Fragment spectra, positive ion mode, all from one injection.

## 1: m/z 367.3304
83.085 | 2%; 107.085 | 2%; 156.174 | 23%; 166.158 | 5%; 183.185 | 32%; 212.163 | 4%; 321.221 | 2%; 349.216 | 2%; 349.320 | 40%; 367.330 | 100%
Composition C22H43N2O2+; not identified further. RT 567 s.
Peak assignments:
83.085 = C6H11+
107.085 = C8H11+
156.174 = C10H22N+
166.158 = C11H20N+
183.185 = C11H23N2+
212.163 = C12H22NO2+
349.320 = C22H41N2O+ (H2O lost)
367.330 = C22H43N2O2+ precursor

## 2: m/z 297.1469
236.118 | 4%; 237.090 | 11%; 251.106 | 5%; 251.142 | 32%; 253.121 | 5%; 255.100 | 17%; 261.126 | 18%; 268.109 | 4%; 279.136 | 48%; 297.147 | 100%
Tentative: Cryptotanshinone (C19H20O3, [M+H]+), C=C1COc2c1c(O)c(O)c1c3c(ccc21)C(C)(C)CCC3, or a close isomer. Alternative with the same formula: CC1COC2=C1C(=O)C(=O)c1c2ccc2c1CCCC2(C)C. RT 568 s.
Peak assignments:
237.090 = C16H13O2+ (C3H8O lost)
251.106 = C17H15O2+ (C2H6O lost)
251.142 = C18H19O+ (CH2O2 lost)
255.100 = C16H15O3+ (C3H6 lost)
261.126 = C19H17O+ (2 H2O lost)
279.136 = C19H19O2+ (H2O lost)
297.147 = C19H21O3+ precursor

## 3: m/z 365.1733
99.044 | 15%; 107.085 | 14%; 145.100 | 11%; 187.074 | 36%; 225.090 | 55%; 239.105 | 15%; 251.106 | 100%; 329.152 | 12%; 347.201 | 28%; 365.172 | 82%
Composition C23H25O4+; not identified further. RT 569 s.
Peak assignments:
99.044 = C5H7O2+
107.085 = C8H11+
145.100 = C11H13+
187.074 = C12H11O2+
225.090 = C15H13O2+
239.105 = C16H15O2+
251.106 = C17H15O2+
329.152 = C23H21O2+ (2 H2O lost)
365.172 = C23H25O4+ precursor

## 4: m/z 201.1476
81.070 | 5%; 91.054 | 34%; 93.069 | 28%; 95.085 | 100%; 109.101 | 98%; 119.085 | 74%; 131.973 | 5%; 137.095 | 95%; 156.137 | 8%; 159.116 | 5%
C11H21O3+; most likely C11H20O3 as [M+H]+. No structure assigned. RT 570 s.
Peak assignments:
81.070 = C6H9+
91.054 = C7H7+
93.069 = C7H9+
95.085 = C7H11+
109.101 = C8H13+ (C3H8O3 lost)
119.085 = C9H11+ (C2H10O3 lost)
137.095 = C9H13O+ (C2H8O2 lost)

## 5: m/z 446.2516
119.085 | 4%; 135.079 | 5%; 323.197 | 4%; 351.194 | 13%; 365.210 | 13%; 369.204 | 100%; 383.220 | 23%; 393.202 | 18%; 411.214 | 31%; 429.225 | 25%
C25H36NO6+; most likely C25H32O6 as [M+NH4]+. No structure assigned. RT 570 s.
Peak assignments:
119.085 = C9H11+
135.079 = C9H11O+
351.194 = C23H27O3+ (C2H9NO3 lost)
365.210 = C24H29O3+ (CH7NO3 lost)
369.204 = C23H29O4+ (C2H7NO2 lost)
383.220 = C24H31O4+ (CH5NO2 lost)
411.214 = C25H31O5+ (H2O + NH3 lost)
429.225 = C25H33O6+ (NH3 lost)

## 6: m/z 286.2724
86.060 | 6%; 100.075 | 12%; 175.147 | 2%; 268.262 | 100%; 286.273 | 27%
C17H36NO2+; most likely C17H35NO2 as [M+H]+. No structure assigned. RT 573 s.
Peak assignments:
86.060 = C4H8NO+
100.075 = C5H10NO+
268.262 = C17H34NO+ (H2O lost)
286.273 = C17H36NO2+ precursor

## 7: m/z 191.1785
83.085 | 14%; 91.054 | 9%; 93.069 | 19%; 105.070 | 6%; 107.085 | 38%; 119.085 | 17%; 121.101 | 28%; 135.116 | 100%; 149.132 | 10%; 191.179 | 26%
Composition C14H23+; not identified further. RT 575 s.
Peak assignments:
83.085 = C6H11+
91.054 = C7H7+
93.069 = C7H9+ (C7H14 lost)
105.070 = C8H9+ (C6H14 lost)
107.085 = C8H11+ (C6H12 lost)
119.085 = C9H11+ (C5H12 lost)
121.101 = C9H13+ (C5H10 lost)
135.116 = C10H15+ (C4H8 lost)
149.132 = C11H17+ (C3H6 lost)
191.179 = C14H23+ precursor

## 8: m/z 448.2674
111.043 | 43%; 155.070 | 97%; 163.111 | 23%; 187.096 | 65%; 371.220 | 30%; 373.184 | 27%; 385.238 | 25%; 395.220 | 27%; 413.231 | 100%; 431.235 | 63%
C25H38NO6+; most likely C25H34O6 as [M+NH4]+. No structure assigned. RT 575 s.
Peak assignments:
111.043 = C6H7O2+
155.070 = C8H11O3+
163.111 = C11H15O+
187.096 = C9H15O4+
371.220 = C23H31O4+ (C2H7NO2 lost)
395.220 = C25H31O4+ (2 H2O + NH3 lost)
413.231 = C25H33O5+ (H2O + NH3 lost)

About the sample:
Source given for the study: environmental samples
Instrument: Q Exactive
This injection: setting: Amazon rain-forest soil; extract: solid phase extraction (PPL), methanol; method: C18 reverse phase, positive mode, Q Exactive; material: soil dissolved organic matter
Title: Soil DOM
MassIVE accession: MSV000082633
